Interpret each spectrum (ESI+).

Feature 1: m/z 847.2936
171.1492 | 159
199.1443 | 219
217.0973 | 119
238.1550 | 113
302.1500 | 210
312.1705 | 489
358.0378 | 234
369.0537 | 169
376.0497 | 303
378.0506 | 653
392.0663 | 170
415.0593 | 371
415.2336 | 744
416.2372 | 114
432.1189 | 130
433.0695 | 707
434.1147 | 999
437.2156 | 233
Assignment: Not annotated. Retention 4.6 min.

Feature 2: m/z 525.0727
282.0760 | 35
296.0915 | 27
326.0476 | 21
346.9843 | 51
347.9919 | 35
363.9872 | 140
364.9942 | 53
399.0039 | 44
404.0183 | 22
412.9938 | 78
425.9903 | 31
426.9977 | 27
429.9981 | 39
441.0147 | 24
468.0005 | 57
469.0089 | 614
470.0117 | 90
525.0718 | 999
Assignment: Unassigned. Retention 4.6 min.

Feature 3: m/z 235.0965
107.0856 | 34 C8H11+
119.0855 | 41 C9H11+
151.0390 | 35 C8H7O3+ (C5H8O lost)
161.0962 | 98 C11H13O+ (C2H2O3 lost)
161.1325 | 79
174.0676 | 52
175.0754 | 182 C11H11O2+ (C2H4O2 lost)
175.1481 | 38
179.0704 | 43 C10H11O3+ (C3H4O lost)
185.0598 | 90 C12H9O2+ (CH6O2 lost)
189.0911 | 204 C12H13O2+ (CH2O2 lost)
191.0703 | 468 C11H11O3+ (C2H4O lost)
212.9719 | 46
217.0860 | 576 C13H13O3+ (H2O lost)
217.1219 | 63
218.0894 | 50
226.9513 | 73
235.0964 | 999 precursor
Assignment: Likely formula C13H14O4 ([M+H]+, ion C13H15O4+). Confidence 0.82. Retention 4.6 min.

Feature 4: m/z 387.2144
163.0365 | 23 C7H8NaO3+
220.0945 | 9
247.1668 | 569 C14H24NaO2+
248.1702 | 53
358.0382 | 8
363.9876 | 15
369.0538 | 9
376.0483 | 9
387.2141 | 999 precursor
Assignment: Likely formula C21H32O5 ([M+Na]+, ion C21H32NaO5+). Confidence 0.98. Retention 4.6 min.
Possible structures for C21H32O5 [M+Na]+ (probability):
  Talarolutin B, CC1CC(=O)C2=C(O1)OC1(C)CCC3C(C)(C)C(O)CC(O)C3(C)C1C2: 22%
  Tricycloalternarene 6a, CC(CCC(O)C(C)(C)O)C1=CCC2(C)OC3=C(CC12)C(=O)CCC3O: 11%
  Tricycloalternarene E, CC(CO)CCCC(C)C1=CCC2(C)OC3=C(CC12O)C(=O)C(O)CC3: 11%
  Tricycloalternarene 6b, CC(CCC(O)C(C)(C)O)C1=CCC2(C)OC3=C(CC12)C(=O)C(O)CC3: 8%
  not listed: 48%

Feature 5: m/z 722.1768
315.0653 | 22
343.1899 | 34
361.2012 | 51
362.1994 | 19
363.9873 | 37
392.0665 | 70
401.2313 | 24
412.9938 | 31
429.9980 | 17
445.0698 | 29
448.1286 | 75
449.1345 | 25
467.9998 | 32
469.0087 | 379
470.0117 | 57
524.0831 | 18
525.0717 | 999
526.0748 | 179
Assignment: Unassigned. Retention 4.6 min.

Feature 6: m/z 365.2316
109.1012 | 265 C8H13+
119.0855 | 240 C9H11+
121.1012 | 282 C9H13+
123.0440 | 361 C7H7O2+
141.0547 | 297 C7H9O3+
147.1168 | 221 C11H15+
156.1018 | 252
187.1481 | 196 C14H19+
189.1638 | 536 C14H21+
198.1125 | 422
221.1170 | 204 C13H17O3+
311.2006 | 284 C21H27O2+ (3 H2O lost)
319.0599 | 504
323.1964 | 745
329.2109 | 999 C21H29O3+ (2 H2O lost)
347.0548 | 376
347.2214 | 620 C21H31O4+ (H2O lost)
365.2348 | 267 precursor
Assignment: Likely formula C21H32O5 ([M+H]+, ion C21H33O5+). Confidence 0.93. Retention 4.7 min.

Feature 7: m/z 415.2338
58.0654 | 999 C3H8N+
86.0964 | 71 C5H12N+
115.0866 | 47 C5H11N2O+
132.0807 | 93 C9H10N+
171.1491 | 253 C9H19N2O+
188.0705 | 40 C11H10NO2+
189.1022 | 135 C11H13N2O+
199.1441 | 179 C10H19N2O2+
210.1600 | 36 C11H20N3O+
217.0971 | 149 C12H13N2O2+
238.1549 | 121 C12H20N3O2+
256.1808 | 233 C16H22N3+
302.1498 | 153 C16H20N3O3+
312.1704 | 581 C18H22N3O2+
313.1742 | 70
330.1810 | 137 C18H24N3O3+ (C4H7NO lost)
358.2122 | 104 C20H28N3O3+ (C2H3NO lost)
415.2358 | 253 precursor
Assignment: Level 2: Tentoxin | C22H30N4O4 | [M+H]+ | C1NC(=O)C(=Cc2ccccc2)N(C)C(=O)C(CC(C)C)NC(=O)C(C)N(C)C1=O No standard was run, so an isomer is possible. Possibly an in-source product of scan 1. Retention 4.7 min.

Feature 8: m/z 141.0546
55.0182 | 101 C3H3O+ (C4H6O2 lost)
67.0544 | 41 C5H7+ (C2H2O3 lost)
95.0491 | 173 C6H7O+ (CH2O2 lost)
96.0525 | 8
97.0284 | 18 C5H5O2+ (C2H4O lost)
100.0393 | 22
115.0390 | 15 C5H7O3+ (C2H2 lost)
123.0440 | 195 C7H7O2+ (H2O lost)
124.0392 | 5
124.0475 | 11
125.0233 | 9 C6H5O3+ (CH4 lost)
141.0546 | 999 precursor
Assignment: Composition C7H9O3+; not identified further. Confidence 1.00. Retention 4.7 min.

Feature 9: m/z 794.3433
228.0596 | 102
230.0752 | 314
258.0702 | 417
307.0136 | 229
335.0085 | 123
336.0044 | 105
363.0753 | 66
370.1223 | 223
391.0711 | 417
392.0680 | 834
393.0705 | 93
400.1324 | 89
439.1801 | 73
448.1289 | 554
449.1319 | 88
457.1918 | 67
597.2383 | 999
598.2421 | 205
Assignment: Not annotated. Retention 4.7 min.

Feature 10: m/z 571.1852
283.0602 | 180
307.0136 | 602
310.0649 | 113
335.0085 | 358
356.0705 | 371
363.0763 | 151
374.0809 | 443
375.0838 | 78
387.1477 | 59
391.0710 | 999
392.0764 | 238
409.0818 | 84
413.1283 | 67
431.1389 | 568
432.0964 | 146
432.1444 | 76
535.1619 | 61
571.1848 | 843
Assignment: Not annotated. Retention 4.7 min.

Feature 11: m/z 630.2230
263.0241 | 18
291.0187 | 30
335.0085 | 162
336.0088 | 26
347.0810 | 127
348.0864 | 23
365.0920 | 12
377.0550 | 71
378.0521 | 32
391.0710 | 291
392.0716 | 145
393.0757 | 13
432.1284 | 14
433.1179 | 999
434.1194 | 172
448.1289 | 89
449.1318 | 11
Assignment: Unassigned. Retention 4.7 min.

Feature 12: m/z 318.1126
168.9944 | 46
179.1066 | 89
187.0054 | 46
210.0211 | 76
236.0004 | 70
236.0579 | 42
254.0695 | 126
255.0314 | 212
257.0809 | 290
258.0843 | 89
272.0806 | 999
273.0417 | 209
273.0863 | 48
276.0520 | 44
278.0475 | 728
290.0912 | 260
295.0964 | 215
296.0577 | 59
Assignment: Unknown. Retention 4.7 min.

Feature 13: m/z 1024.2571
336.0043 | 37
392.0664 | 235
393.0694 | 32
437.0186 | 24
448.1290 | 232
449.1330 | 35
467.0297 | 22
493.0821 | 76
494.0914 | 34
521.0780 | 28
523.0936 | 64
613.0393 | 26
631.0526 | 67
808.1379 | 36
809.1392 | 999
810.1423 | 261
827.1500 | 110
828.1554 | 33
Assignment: Unassigned. Retention 4.7 min.

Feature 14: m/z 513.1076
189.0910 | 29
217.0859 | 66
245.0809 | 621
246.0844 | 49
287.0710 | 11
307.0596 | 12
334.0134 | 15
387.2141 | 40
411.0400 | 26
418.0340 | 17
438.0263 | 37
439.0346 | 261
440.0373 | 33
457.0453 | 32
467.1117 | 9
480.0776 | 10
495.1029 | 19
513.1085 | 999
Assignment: No confident match or formula. Retention 4.7 min.

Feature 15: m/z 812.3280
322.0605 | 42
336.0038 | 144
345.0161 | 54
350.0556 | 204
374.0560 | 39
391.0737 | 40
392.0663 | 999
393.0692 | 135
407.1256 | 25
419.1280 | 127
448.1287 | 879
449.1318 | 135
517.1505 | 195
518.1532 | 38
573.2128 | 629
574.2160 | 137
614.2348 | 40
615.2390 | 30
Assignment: Unknown. Retention 4.7 min.

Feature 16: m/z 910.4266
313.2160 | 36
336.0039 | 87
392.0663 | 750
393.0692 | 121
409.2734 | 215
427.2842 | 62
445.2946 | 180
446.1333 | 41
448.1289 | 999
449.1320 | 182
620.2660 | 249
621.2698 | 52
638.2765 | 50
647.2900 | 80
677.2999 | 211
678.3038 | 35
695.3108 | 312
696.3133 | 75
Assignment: Unassigned. Retention 4.7 min.

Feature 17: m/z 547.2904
85.0648 | 373 C5H9O+
113.0597 | 246 C6H9O2+
123.0804 | 271 C8H11O+
283.1693 | 306 C19H23O2+
291.0649 | 97 C18H11O4+
311.2003 | 232 C21H27O2+
313.2160 | 280 C21H29O2+
335.2003 | 162 C23H27O2+
337.2161 | 263 C23H29O2+
357.2058 | 120 C22H29O4+
389.2474 | 160 C27H33O2+
392.0662 | 91
407.2578 | 665 C27H35O3+
408.2611 | 92
425.2683 | 999 C27H37O4+
426.2720 | 138
511.2690 | 157 C30H39O7+ (2 H2O lost)
547.2897 | 476 precursor
Assignment: Ion formula probably C30H43O9+. Confidence 0.59. Retention 4.7 min.

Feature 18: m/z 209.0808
84.9597 | 50
85.0285 | 38 C4H5O2+
97.0648 | 55 C6H9O+
112.0393 | 68
120.0808 | 46
149.0598 | 67 C9H9O2+ (C2H4O2 lost)
151.0390 | 365 C8H7O3+ (C3H6O lost)
154.0499 | 399
163.0754 | 242 C10H11O2+ (CH2O2 lost)
167.0704 | 243 C9H11O3+ (C2H2O lost)
167.1067 | 123
168.0650 | 101
168.1015 | 308
181.0860 | 208 C10H13O3+ (CO lost)
182.0807 | 87
191.0703 | 866 C11H11O3+ (H2O lost)
192.0743 | 63
209.0808 | 999 precursor
Assignment: Likely formula C11H12O4 ([M+H]+, ion C11H13O4+). Confidence 0.91. Retention 4.8 min.
Possible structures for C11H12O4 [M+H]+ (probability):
  Cc1cc(O)cc2c1C(=O)CC(C)(O)O2 (in silico): 6%
  1-(2,4-dihydroxy-6-methylphenyl)butane-1,3-dione, CC(=O)CC(=O)c1c(C)cc(O)cc1O: 5%
  2,5-dihydroxy-2,8-dimethyl-3H-chromen-4-one, Cc1ccc(O)c2c1OC(C)(O)CC2=O: 4%
  not listed: 85%

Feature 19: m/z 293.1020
69.0336 | 29
197.0600 | 29 C13H9O2+ (C2H8O4 lost)
198.0675 | 23
201.0911 | 64 C13H13O2+ (C2H4O4 lost)
203.1065 | 26 C13H15O2+ (C2H2O4 lost)
211.0754 | 36 C14H11O2+ (CH6O4 lost)
213.0910 | 50 C14H13O2+ (CH4O4 lost)
229.0860 | 231 C14H13O3+ (CH2O2 + H2O lost)
231.1015 | 48 C14H15O3+ (CH2O3 lost)
239.0702 | 73 C15H11O3+ (3 H2O lost)
247.0966 | 27 C14H15O4+ (CH2O2 lost)
257.0808 | 999 C15H13O4+ (2 H2O lost)
258.0843 | 81
274.0795 | 23
275.0915 | 313 C15H15O5+ (H2O lost)
276.0949 | 25
288.0531 | 22
293.1011 | 51 precursor
Assignment: [M+H]+ of Altenuene (C15H16O6); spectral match. OC1C=C2c3cc(OC)cc(O)c3C(=O)OC2(C)CC1O. Retention 4.8 min.

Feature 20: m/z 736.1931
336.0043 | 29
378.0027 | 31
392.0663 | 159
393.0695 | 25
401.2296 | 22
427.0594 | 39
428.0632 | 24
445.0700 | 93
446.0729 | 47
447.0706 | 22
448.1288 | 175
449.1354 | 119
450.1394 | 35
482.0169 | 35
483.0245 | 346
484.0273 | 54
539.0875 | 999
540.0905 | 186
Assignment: Not annotated. Retention 4.8 min.

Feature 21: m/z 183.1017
55.0180 | 13
95.0492 | 10 C6H7O+ (C4H8O2 lost)
109.1012 | 12 C8H13+ (C2H2O3 lost)
123.0440 | 202 C7H7O2+ (C3H8O lost)
124.0473 | 10
125.0597 | 39 C7H9O2+ (C3H6O lost)
137.0962 | 10
139.0754 | 51 C8H11O2+ (C2H4O lost)
141.0546 | 999 C7H9O3+ (C3H6 lost)
142.0583 | 50
165.0910 | 178 C10H13O2+ (H2O lost)
167.0702 | 34
183.1016 | 417 precursor
Assignment: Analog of 2-Methyl-5-(prop-1-en-2-yl)cyclohex-3-enone (C=C(C)C1C=CC(C)C(=O)C1); mass difference +31.9898, +O2. That gives C10H14O3 ([M+H]+). Suggests two more oxygens. Treat the relationship as a lead only. Retention 4.8 min.

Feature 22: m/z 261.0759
145.0646 | 7
149.0960 | 7
177.0910 | 219 C11H13O2+ (C3O3 lost)
178.0945 | 12
187.0753 | 49 C12H11O2+ (C2H2O3 lost)
191.0704 | 13 C11H11O3+ (C3H2O2 lost)
205.0859 | 223 C12H13O3+ (C2O2 lost)
206.0891 | 13
215.0703 | 42 C13H11O3+ (CH2O2 lost)
217.0859 | 21 C13H13O3+ (CO2 lost)
219.0650 | 73 C12H11O4+ (C2H2O lost)
233.0807 | 45 C13H13O4+ (CO lost)
243.0652 | 48 C14H11O4+ (H2O lost)
261.0757 | 999 precursor
Assignment: Composition C14H13O5+; not identified further. Confidence 0.99. Retention 4.8 min.

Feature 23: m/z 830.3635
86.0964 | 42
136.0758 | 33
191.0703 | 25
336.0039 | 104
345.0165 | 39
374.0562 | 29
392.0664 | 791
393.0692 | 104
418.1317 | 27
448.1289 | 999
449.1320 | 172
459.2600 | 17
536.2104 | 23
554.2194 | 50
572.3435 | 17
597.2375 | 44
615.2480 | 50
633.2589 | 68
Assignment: No annotation. Retention 4.9 min.

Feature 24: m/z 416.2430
58.0654 | 285 C3H8N+
84.0444 | 338 C4H6NO+
102.0550 | 283 C4H8NO2+
152.0342 | 495 C7H6NO3+
159.1169 | 220 C12H15+
166.0862 | 235 C9H12NO2+
170.0447 | 290 C7H8NO4+
173.1325 | 405 C13H17+
188.0554 | 999 C7H10NO5+
201.1639 | 276 C15H21+
210.1125 | 476 C11H16NO3+
227.1794 | 209 C17H23+
229.1951 | 404 C17H25+
336.1959 | 171 C22H26NO2+ (C2H8O3 lost)
370.2377 | 470 C23H32NO3+ (CH2O2 lost)
380.2217 | 281 C24H30NO3+ (2 H2O lost)
398.2322 | 378 C24H32NO4+ (H2O lost)
416.2446 | 346 precursor
Assignment: Likely formula C24H33NO5 ([M+H]+, ion C24H34NO5+). Confidence 0.99. Retention 4.9 min.

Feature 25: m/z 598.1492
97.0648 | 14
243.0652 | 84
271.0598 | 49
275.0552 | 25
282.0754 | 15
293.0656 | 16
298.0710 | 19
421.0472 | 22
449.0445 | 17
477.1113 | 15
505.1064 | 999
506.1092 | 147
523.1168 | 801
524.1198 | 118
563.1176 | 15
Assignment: Not annotated. Retention 4.9 min.

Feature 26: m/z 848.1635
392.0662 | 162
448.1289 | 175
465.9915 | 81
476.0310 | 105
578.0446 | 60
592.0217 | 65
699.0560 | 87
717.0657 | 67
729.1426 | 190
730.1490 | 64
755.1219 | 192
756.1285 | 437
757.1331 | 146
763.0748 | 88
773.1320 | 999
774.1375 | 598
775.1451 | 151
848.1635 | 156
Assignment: No annotation. Retention 4.9 min.

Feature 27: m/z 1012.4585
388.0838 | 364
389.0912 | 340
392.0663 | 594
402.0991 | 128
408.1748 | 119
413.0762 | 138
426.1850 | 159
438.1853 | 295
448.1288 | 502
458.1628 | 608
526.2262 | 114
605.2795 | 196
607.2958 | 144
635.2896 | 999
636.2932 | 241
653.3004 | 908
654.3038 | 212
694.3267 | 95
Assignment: Unknown. Retention 4.9 min.

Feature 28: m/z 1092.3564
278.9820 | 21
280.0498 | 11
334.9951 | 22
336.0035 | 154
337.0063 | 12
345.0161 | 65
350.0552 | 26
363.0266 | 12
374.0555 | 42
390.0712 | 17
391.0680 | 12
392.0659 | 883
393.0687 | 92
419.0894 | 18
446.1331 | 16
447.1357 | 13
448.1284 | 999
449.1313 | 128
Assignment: No confident match or formula. Retention 4.9 min.

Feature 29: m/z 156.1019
55.0546 | 63 C4H7+
58.0654 | 192
67.0544 | 63 C5H7+ (C3H7NO2 lost)
69.0700 | 173 C5H9+ (C3H5NO2 lost)
83.0128 | 77
83.0855 | 230 C6H11+ (C2H3NO2 lost)
86.0964 | 198 C5H12N+ (C3H2O2 lost)
93.0700 | 55 C7H9+ (CH5NO2 lost)
95.0855 | 49
97.0285 | 120
97.0649 | 96 C6H9O+ (C2H5NO lost)
100.0394 | 85
111.0805 | 149 C7H11O+ (CH3NO lost)
114.0914 | 84 C6H12NO+ (C2H2O lost)
128.1070 | 825 C7H14NO+ (CO lost)
129.1105 | 45
139.0754 | 105 C8H11O2+ (NH3 lost)
156.1020 | 999 precursor
Assignment: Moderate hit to Bemegride, CCC1(C)CC(=O)NC(=O)C1; C8H13NO2 as [M+H]+. The formula is firmer than the structure. Retention 4.9 min.

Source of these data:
Source: Alternaria
Mass spectrometer: Q Exactive
Material: fungal culture extract
Time: 3 weeks
Method: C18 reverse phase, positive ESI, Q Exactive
Extract: ethyl acetate
Study: Chemical and Genetic Fungal Diversity
Tags: LCMS, ALTERNARIA
